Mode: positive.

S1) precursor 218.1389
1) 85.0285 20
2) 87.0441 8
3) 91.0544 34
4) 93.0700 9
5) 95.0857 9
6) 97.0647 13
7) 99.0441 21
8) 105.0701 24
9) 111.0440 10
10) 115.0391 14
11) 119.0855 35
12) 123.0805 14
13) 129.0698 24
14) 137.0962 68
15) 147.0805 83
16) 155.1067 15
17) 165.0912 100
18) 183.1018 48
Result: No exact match. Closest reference: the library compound, NC(CCCCCC(=O)O)CCCCC(=O)O ([M+H]+ 246.1700), shifted by -28.0313 (-C2H4). Ion C10H20NO4+, neutral C10H19NO4. The scaffold is a hypothesis. tR 1.3 min.
Peaks:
  85.0285 C4H5O2+
  91.0544 C7H7+
  93.0700 C7H9+
  95.0857 C7H11+
  97.0647 C6H9O+
  99.0441 C5H7O2+
  105.0701 C8H9+
  111.0440 C6H7O2+
  119.0855 C9H11+
  123.0805 C8H11O+
  129.0698 C10H9+
  137.0962 C9H13O+
  147.0805 C10H11O+
  165.0912 C10H13O2+
  183.1018 C10H15O3+

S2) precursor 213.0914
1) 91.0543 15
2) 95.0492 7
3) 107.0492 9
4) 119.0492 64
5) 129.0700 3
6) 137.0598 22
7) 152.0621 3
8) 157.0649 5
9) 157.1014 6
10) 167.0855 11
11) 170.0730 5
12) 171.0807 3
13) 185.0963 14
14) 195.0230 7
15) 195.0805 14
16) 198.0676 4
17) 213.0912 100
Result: Ion formula C14H13O2+; adduct and structure open. Confidence 1.00. tR 1.4 min.
Peaks:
  91.0543 C7H7+
  95.0492 C6H7O+
  107.0492 C7H7O+
  119.0492 C8H7O+
  129.0700 C10H9+
  137.0598 C8H9O2+
  157.0649 C11H9O+
  157.1014 C12H13+
  167.0855 C13H11+
  171.0807 C12H11O+
  185.0963 C13H13O+
  195.0805 C14H11O+
  213.0912 C14H13O2+ (precursor)

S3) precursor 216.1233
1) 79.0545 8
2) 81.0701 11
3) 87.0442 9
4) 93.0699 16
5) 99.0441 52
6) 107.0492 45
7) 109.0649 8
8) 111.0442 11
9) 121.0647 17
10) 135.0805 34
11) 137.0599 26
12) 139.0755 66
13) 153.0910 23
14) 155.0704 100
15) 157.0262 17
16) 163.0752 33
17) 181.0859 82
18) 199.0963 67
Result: Likely formula C10H14O4 ([M+NH4]+, ion C10H18NO4+). Confidence 0.98. tR 1.4 min.
Peaks:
  79.0545 C6H7+
  81.0701 C6H9+
  87.0442 C4H7O2+
  93.0699 C7H9+
  99.0441 C5H7O2+
  107.0492 C7H7O+
  109.0649 C7H9O+
  111.0442 C6H7O2+
  121.0647 C8H9O+
  135.0805 C9H11O+
  137.0599 C8H9O2+
  139.0755 C8H11O2+
  153.0910 C9H13O2+
  155.0704 C8H11O3+
  163.0752 C10H11O2+
  181.0859 C10H13O3+
  199.0963 C10H15O4+

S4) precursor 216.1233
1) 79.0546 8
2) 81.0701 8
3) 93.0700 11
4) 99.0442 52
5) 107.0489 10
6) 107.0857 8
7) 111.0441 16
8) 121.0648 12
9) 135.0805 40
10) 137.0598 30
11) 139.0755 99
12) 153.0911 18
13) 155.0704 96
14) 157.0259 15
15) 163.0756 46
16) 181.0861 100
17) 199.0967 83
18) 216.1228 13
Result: Likely formula C10H14O4 ([M+NH4]+, ion C10H18NO4+). Confidence 0.99. tR 1.5 min.
Peaks:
  79.0546 C6H7+
  81.0701 C6H9+
  93.0700 C7H9+
  99.0442 C5H7O2+
  107.0489 C7H7O+
  107.0857 C8H11+
  111.0441 C6H7O2+
  121.0648 C8H9O+
  135.0805 C9H11O+
  137.0598 C8H9O2+
  139.0755 C8H11O2+
  153.0911 C9H13O2+
  155.0704 C8H11O3+
  163.0756 C10H11O2+
  181.0861 C10H13O3+
  199.0967 C10H15O4+
  216.1228 C10H18NO4+ (precursor)

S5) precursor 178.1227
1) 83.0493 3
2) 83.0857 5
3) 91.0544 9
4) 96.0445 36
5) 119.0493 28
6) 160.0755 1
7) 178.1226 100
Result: Ion formula C11H16NO+; adduct and structure open. Confidence 0.93. tR 1.5 min.
Peaks:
  83.0493 C5H7O+
  83.0857 C6H11+
  91.0544 C7H7+
  96.0445 C5H6NO+
  119.0493 C8H7O+
  178.1226 C11H16NO+ (precursor)

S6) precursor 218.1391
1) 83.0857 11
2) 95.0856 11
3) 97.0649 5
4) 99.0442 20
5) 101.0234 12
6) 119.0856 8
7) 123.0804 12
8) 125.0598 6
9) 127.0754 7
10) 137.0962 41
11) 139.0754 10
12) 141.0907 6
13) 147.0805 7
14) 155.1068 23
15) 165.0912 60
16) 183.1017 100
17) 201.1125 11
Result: Likely formula C10H16O4 ([M+NH4]+, ion C10H20NO4+). Confidence 0.96. tR 1.6 min.
Peaks:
  83.0857 C6H11+
  95.0856 C7H11+
  97.0649 C6H9O+
  99.0442 C5H7O2+
  101.0234 C4H5O3+
  119.0856 C9H11+
  123.0804 C8H11O+
  125.0598 C7H9O2+
  127.0754 C7H11O2+
  137.0962 C9H13O+
  139.0754 C8H11O2+
  141.0907 C8H13O2+
  147.0805 C10H11O+
  155.1068 C9H15O2+
  165.0912 C10H13O2+
  183.1017 C10H15O3+
  201.1125 C10H17O4+
Chance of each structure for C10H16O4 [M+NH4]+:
  6,9-dioxo-decanoic acid, CC(=O)CCC(=O)CCCCC(=O)O, p=0.17
  something else, p=0.83

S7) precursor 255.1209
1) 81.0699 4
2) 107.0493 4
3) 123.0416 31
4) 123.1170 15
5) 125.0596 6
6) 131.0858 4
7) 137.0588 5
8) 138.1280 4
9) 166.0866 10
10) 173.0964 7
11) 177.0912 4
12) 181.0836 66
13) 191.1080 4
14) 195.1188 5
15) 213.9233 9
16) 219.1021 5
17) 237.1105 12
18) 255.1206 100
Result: Likely formula C11H20O5 ([M+Na]+, ion C11H20NaO5+). Confidence 0.91. tR 1.6 min.
Peaks:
  81.0699 C6H9+
  107.0493 C7H7O+
  123.0416 C5H8NaO2+
  123.1170 C9H15+
  125.0596 C7H9O2+
  131.0858 C10H11+
  177.0912 C11H13O2+
  181.0836 C8H14NaO3+
  237.1105 C11H18NaO4+
  255.1206 C11H20NaO5+ (precursor)

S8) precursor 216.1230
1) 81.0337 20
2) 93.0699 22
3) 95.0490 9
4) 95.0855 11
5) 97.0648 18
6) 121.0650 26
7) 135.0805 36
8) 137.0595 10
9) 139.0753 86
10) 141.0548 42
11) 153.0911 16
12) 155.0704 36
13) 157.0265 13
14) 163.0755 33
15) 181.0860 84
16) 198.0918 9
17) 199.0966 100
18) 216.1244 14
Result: Likely formula C10H14O4 ([M+NH4]+, ion C10H18NO4+). Confidence 0.99. tR 1.7 min.
Peaks:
  81.0337 C5H5O+
  93.0699 C7H9+
  95.0490 C6H7O+
  95.0855 C7H11+
  97.0648 C6H9O+
  121.0650 C8H9O+
  135.0805 C9H11O+
  137.0595 C8H9O2+
  139.0753 C8H11O2+
  141.0548 C7H9O3+
  153.0911 C9H13O2+
  155.0704 C8H11O3+
  163.0755 C10H11O2+
  181.0860 C10H13O3+
  199.0966 C10H15O4+
  216.1244 C10H18NO4+ (precursor)

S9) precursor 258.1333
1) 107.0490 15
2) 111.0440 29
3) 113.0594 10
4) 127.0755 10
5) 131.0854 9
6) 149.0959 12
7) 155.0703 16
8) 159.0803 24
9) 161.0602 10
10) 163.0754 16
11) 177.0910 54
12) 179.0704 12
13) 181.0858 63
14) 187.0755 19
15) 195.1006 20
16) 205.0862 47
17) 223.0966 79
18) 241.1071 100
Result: Likely formula C12H16O5 ([M+NH4]+, ion C12H20NO5+). Confidence 0.97. tR 1.8 min.
Peaks:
  107.0490 C7H7O+
  111.0440 C6H7O2+
  113.0594 C6H9O2+
  127.0755 C7H11O2+
  131.0854 C10H11+
  149.0959 C10H13O+
  155.0703 C8H11O3+
  159.0803 C11H11O+
  161.0602 C10H9O2+
  163.0754 C10H11O2+
  177.0910 C11H13O2+
  179.0704 C10H11O3+
  181.0858 C10H13O3+
  187.0755 C12H11O2+
  195.1006 C11H15O3+
  205.0862 C12H13O3+
  223.0966 C12H15O4+
  241.1071 C12H17O5+

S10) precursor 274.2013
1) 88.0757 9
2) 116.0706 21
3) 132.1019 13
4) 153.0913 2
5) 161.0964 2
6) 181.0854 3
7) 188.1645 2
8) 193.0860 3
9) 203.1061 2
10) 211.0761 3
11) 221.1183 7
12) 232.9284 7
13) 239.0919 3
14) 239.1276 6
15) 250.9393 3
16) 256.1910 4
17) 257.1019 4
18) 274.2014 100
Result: Ion formula C14H28NO4+; adduct and structure open. Confidence 0.98. tR 1.8 min.
Peaks:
  88.0757 C4H10NO+
  116.0706 C5H10NO2+
  132.1019 C6H14NO2+
  161.0964 C11H13O+
  188.1645 C10H22NO2+
  256.1910 C14H26NO3+
  274.2014 C14H28NO4+ (precursor)

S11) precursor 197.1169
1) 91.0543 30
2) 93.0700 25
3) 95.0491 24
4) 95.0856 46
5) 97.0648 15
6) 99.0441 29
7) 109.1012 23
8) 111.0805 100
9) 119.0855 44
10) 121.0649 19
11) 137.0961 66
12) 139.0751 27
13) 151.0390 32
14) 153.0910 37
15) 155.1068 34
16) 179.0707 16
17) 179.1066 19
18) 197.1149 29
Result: Ion formula C11H17O3+; adduct and structure open. Confidence 0.99. tR 1.9 min.
Peaks:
  91.0543 C7H7+
  93.0700 C7H9+
  95.0491 C6H7O+
  95.0856 C7H11+
  97.0648 C6H9O+
  99.0441 C5H7O2+
  109.1012 C8H13+
  111.0805 C7H11O+
  119.0855 C9H11+
  121.0649 C8H9O+
  137.0961 C9H13O+
  139.0751 C8H11O2+
  153.0910 C9H13O2+
  155.1068 C9H15O2+
  179.1066 C11H15O2+

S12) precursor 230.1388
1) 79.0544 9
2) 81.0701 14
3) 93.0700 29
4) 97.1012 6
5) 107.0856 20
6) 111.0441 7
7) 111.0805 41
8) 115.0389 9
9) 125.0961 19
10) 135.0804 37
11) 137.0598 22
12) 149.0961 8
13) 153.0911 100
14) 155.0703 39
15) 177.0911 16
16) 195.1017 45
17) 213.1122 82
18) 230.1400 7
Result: Likely formula C11H16O4 ([M+NH4]+, ion C11H20NO4+). Confidence 0.99. tR 1.9 min.
Peaks:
  79.0544 C6H7+
  81.0701 C6H9+
  93.0700 C7H9+
  97.1012 C7H13+
  107.0856 C8H11+
  111.0441 C6H7O2+
  111.0805 C7H11O+
  115.0389 C5H7O3+
  125.0961 C8H13O+
  135.0804 C9H11O+
  137.0598 C8H9O2+
  149.0961 C10H13O+
  153.0911 C9H13O2+
  155.0703 C8H11O3+
  177.0911 C11H13O2+
  195.1017 C11H15O3+
  213.1122 C11H17O4+
  230.1400 C11H20NO4+ (precursor)

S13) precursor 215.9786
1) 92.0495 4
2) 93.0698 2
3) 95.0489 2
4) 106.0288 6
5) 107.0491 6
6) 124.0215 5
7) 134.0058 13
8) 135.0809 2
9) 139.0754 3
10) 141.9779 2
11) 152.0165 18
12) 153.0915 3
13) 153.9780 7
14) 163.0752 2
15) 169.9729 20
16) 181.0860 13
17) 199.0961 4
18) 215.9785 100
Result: Level 3: C7H5NO3S2 | [M+H]+ | 2-Benzothiazolesulfonic acid or isomer | O=S(=O)(O)c1nc2ccccc2s1. Compound class: Organoheterocyclic compounds / Benzothiazoles. tR 1.9 min.
Peaks:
  92.0495 C6H6N+
  106.0288 C6H4NO+
  124.0215 C6H6NS+
  134.0058 C7H4NS+
  141.9779 C5H4NS2+
  152.0165 C7H6NOS+
  153.9780 C6H4NS2+
  169.9729 C6H4NOS2+
  215.9785 C7H6NO3S2+ (precursor)

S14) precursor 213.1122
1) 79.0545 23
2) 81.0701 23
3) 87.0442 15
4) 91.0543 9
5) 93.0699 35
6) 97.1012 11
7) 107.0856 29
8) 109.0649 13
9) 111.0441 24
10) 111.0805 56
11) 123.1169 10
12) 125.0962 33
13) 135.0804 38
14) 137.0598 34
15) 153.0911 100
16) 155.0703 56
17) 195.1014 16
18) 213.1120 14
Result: Ion formula C11H17O4+; adduct and structure open. Confidence 1.00. tR 1.9 min.
Peaks:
  79.0545 C6H7+
  81.0701 C6H9+
  87.0442 C4H7O2+
  91.0543 C7H7+
  93.0699 C7H9+
  97.1012 C7H13+
  107.0856 C8H11+
  109.0649 C7H9O+
  111.0441 C6H7O2+
  111.0805 C7H11O+
  123.1169 C9H15+
  125.0962 C8H13O+
  135.0804 C9H11O+
  137.0598 C8H9O2+
  153.0911 C9H13O2+
  155.0703 C8H11O3+
  195.1014 C11H15O3+
  213.1120 C11H17O4+ (precursor)

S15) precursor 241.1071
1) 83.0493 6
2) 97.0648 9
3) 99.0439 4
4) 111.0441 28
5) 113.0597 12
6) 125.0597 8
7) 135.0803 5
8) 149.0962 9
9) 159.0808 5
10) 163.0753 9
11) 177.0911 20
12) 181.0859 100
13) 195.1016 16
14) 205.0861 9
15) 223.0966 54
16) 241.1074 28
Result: Ion formula C12H17O5+; adduct and structure open. Confidence 1.00. tR 1.9 min.
Peaks:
  83.0493 C5H7O+
  97.0648 C6H9O+
  99.0439 C5H7O2+
  111.0441 C6H7O2+
  113.0597 C6H9O2+
  125.0597 C7H9O2+
  135.0803 C9H11O+
  149.0962 C10H13O+
  159.0808 C11H11O+
  163.0753 C10H11O2+
  177.0911 C11H13O2+
  181.0859 C10H13O3+
  195.1016 C11H15O3+
  205.0861 C12H13O3+
  223.0966 C12H15O4+
  241.1074 C12H17O5+ (precursor)

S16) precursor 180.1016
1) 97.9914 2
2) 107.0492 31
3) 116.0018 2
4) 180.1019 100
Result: Ion formula C10H14NO2+; adduct and structure open. Confidence 0.99. tR 1.9 min.
Peaks:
  107.0492 C7H7O+
  180.1019 C10H14NO2+ (precursor)

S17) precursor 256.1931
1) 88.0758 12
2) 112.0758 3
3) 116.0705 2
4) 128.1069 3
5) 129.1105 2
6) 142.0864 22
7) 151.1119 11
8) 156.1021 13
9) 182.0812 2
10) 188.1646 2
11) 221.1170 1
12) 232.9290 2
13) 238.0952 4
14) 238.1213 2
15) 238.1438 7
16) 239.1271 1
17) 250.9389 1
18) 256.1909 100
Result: Ion formula C14H26NO3+; adduct and structure open. Confidence 0.98. tR 2.2 min.
Peaks:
  88.0758 C4H10NO+
  112.0758 C6H10NO+
  116.0705 C5H10NO2+
  128.1069 C7H14NO+
  142.0864 C7H12NO2+
  151.1119 C10H15O+
  156.1021 C8H14NO2+
  188.1646 C10H22NO2+
  256.1909 C14H26NO3+ (precursor)

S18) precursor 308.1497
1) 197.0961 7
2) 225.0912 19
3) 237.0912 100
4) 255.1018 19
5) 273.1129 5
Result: Ion formula C16H22NO5+; adduct and structure open. Confidence 1.00. tR 2.2 min.
Peaks:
  197.0961 C14H13O+
  225.0912 C15H13O2+
  237.0912 C16H13O2+
  255.1018 C16H15O3+
  273.1129 C16H17O4+
Chance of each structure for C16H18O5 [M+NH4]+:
  OCc1cc(Cc2cc(CO)c(O)c(CO)c2)ccc1O, p=0.13
  OCc1cc(Cc2cccc(CO)c2O)cc(CO)c1O, p=0.08
  OCc1cc(CO)c(O)c(Cc2cccc(CO)c2O)c1, p=0.08
  OCc1cccc(Oc2cccc(CO)c2CO)c1CO, p=0.03
  something else, p=0.68

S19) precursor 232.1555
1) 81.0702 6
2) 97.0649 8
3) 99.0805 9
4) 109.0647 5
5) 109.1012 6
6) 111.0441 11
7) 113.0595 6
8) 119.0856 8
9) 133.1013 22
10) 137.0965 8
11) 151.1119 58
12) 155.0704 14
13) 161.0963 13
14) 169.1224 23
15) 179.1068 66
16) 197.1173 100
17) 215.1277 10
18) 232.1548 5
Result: Likely formula C11H18O4 ([M+NH4]+, ion C11H22NO4+). Confidence 0.99. tR 2.2 min.
Peaks:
  81.0702 C6H9+
  97.0649 C6H9O+
  99.0805 C6H11O+
  109.0647 C7H9O+
  109.1012 C8H13+
  111.0441 C6H7O2+
  113.0595 C6H9O2+
  119.0856 C9H11+
  133.1013 C10H13+
  137.0965 C9H13O+
  151.1119 C10H15O+
  155.0704 C8H11O3+
  161.0963 C11H13O+
  169.1224 C10H17O2+
  179.1068 C11H15O2+
  197.1173 C11H17O3+
  215.1277 C11H19O4+
  232.1548 C11H22NO4+ (precursor)

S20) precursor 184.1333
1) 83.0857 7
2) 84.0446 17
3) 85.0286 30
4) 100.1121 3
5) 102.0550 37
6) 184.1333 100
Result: Likely formula C10H17NO2 ([M+H]+, ion C10H18NO2+). Confidence 0.96. tR 2.3 min.
Peaks:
  83.0857 C6H11+
  84.0446 C4H6NO+
  85.0286 C4H5O2+
  100.1121 C6H14N+
  102.0550 C4H8NO2+
  184.1333 C10H18NO2+ (precursor)
Chance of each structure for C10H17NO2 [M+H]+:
  N-cyclohexyl-3-oxobutanamide, CC(=O)CC(=O)NC1CCCCC1, p=0.08
  4-(cyclohexylamino)but-2-enoic acid, O=C(O)C=CCNC1CCCCC1, p=0.06
  something else, p=0.86

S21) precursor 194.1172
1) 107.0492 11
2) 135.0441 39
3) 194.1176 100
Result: Ion formula C11H16NO2+; adduct and structure open. Confidence 0.99. tR 2.3 min.
Peaks:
  107.0492 C7H7O+
  135.0441 C8H7O2+
  194.1176 C11H16NO2+ (precursor)

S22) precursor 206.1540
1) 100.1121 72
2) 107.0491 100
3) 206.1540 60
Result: Likely formula C13H19NO ([M+H]+, ion C13H20NO+). Likely class: Phenols. Confidence 0.98. tR 2.3 min.
Peaks:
  100.1121 C6H14N+
  107.0491 C7H7O+
  206.1540 C13H20NO+ (precursor)
Chance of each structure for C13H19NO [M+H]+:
  2-[(cyclohexylamino)methyl]phenol, Oc1ccccc1CNC1CCCCC1, p=0.46
  something else, p=0.54

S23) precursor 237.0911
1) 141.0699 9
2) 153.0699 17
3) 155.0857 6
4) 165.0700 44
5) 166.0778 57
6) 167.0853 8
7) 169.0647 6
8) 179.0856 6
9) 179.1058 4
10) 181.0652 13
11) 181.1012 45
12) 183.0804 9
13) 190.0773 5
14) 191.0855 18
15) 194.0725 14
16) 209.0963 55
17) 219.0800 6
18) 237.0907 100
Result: Ion formula C16H13O2+; adduct and structure open. Confidence 1.00. tR 2.4 min.
Peaks:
  141.0699 C11H9+
  153.0699 C12H9+
  155.0857 C12H11+
  165.0700 C13H9+
  167.0853 C13H11+
  169.0647 C12H9O+
  179.0856 C14H11+
  181.0652 C13H9O+
  181.1012 C14H13+
  183.0804 C13H11O+
  191.0855 C15H11+
  209.0963 C15H13O+
  219.0800 C16H11O+
  237.0907 C16H13O2+ (precursor)

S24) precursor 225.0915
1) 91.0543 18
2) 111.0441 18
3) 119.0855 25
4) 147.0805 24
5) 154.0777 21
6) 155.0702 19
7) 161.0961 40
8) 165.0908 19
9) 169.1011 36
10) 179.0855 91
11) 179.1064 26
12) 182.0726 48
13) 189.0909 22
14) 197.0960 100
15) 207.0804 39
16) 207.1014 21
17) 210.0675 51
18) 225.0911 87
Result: Ion formula C15H13O2+; adduct and structure open. Confidence 0.99. tR 2.4 min.
Peaks:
  91.0543 C7H7+
  111.0441 C6H7O2+
  169.1011 C13H13+
  179.0855 C14H11+
  197.0960 C14H13O+
  207.0804 C15H11O+
  225.0911 C15H13O2+ (precursor)

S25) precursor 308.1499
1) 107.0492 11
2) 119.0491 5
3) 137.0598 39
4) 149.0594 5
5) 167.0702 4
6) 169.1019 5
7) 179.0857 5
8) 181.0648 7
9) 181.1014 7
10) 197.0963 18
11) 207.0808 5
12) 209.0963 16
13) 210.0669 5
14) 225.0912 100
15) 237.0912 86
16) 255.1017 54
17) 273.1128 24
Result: Ion formula C16H22NO5+; adduct and structure open. Confidence 1.00. tR 2.5 min.
Peaks:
  107.0492 C7H7O+
  119.0491 C8H7O+
  137.0598 C8H9O2+
  149.0594 C9H9O2+
  167.0702 C9H11O3+
  169.1019 C13H13+
  179.0857 C14H11+
  181.0648 C13H9O+
  181.1014 C14H13+
  197.0963 C14H13O+
  207.0808 C15H11O+
  209.0963 C15H13O+
  225.0912 C15H13O2+
  237.0912 C16H13O2+
  255.1017 C16H15O3+
  273.1128 C16H17O4+
Chance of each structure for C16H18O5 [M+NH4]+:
  OCc1cc(Cc2cc(CO)c(O)c(CO)c2)ccc1O, p=0.13
  OCc1cc(Cc2cccc(CO)c2O)cc(CO)c1O, p=0.08
  OCc1cc(CO)c(O)c(Cc2cccc(CO)c2O)c1, p=0.08
  OCc1cccc(Oc2cccc(CO)c2CO)c1CO, p=0.03
  something else, p=0.68

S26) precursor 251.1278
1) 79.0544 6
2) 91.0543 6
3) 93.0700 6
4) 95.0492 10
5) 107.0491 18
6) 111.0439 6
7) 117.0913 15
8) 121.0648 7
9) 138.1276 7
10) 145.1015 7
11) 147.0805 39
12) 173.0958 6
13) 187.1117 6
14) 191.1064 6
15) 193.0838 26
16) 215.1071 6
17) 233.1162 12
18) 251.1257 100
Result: Ion formula C14H19O4+; adduct and structure open. Confidence 1.00. tR 2.5 min.
Peaks:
  79.0544 C6H7+
  91.0543 C7H7+
  93.0700 C7H9+
  95.0492 C6H7O+
  107.0491 C7H7O+
  111.0439 C6H7O2+
  117.0913 C6H13O2+
  121.0648 C8H9O+
  145.1015 C11H13+
  147.0805 C10H11O+
  173.0958 C12H13O+
  187.1117 C13H15O+
  191.1064 C12H15O2+
  215.1071 C14H15O2+
  233.1162 C14H17O3+
  251.1257 C14H19O4+ (precursor)

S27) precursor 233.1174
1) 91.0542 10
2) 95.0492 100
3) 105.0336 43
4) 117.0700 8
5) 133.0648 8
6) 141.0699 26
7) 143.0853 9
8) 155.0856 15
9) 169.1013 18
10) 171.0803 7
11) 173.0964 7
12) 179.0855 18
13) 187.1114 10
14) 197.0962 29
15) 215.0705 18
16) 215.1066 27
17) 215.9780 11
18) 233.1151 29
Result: Ion formula C14H17O3+; adduct and structure open. Likely class: Organooxygen compounds. Confidence 1.00. tR 2.5 min.
Peaks:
  91.0542 C7H7+
  95.0492 C6H7O+
  105.0336 C7H5O+
  117.0700 C9H9+
  133.0648 C9H9O+
  141.0699 C11H9+
  143.0853 C11H11+
  155.0856 C12H11+
  169.1013 C13H13+
  171.0803 C12H11O+
  173.0964 C12H13O+
  179.0855 C14H11+
  187.1114 C13H15O+
  197.0962 C14H13O+
  215.1066 C14H15O2+
  233.1151 C14H17O3+ (precursor)

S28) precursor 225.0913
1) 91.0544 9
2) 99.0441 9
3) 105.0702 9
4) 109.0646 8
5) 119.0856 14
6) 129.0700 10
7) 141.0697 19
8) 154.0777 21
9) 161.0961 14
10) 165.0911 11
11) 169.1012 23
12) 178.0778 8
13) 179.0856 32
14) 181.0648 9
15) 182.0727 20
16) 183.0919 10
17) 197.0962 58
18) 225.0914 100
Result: Ion formula C15H13O2+; adduct and structure open. Confidence 0.99. tR 2.6 min.
Peaks:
  91.0544 C7H7+
  99.0441 C5H7O2+
  105.0702 C8H9+
  109.0646 C7H9O+
  129.0700 C10H9+
  141.0697 C11H9+
  169.1012 C13H13+
  179.0856 C14H11+
  181.0648 C13H9O+
  197.0962 C14H13O+
  225.0914 C15H13O2+ (precursor)

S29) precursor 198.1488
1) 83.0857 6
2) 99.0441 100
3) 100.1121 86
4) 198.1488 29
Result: Likely formula C11H19NO2 ([M+H]+, ion C11H20NO2+). Confidence 0.97. tR 2.6 min.
Peaks:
  83.0857 C6H11+
  99.0441 C5H7O2+
  100.1121 C6H14N+
  198.1488 C11H20NO2+ (precursor)
Chance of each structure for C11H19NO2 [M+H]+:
  N-cyclohexyl-4-oxopentanamide, CC(=O)CCC(=O)NC1CCCCC1, p=0.36
  something else, p=0.64

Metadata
Organism or sample type: Marinobacter
Mass spectrometer: Q Exactive
Preparation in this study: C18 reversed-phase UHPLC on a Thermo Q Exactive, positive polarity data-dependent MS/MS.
Dataset: Bacterial inhibitory zone exp 20190118
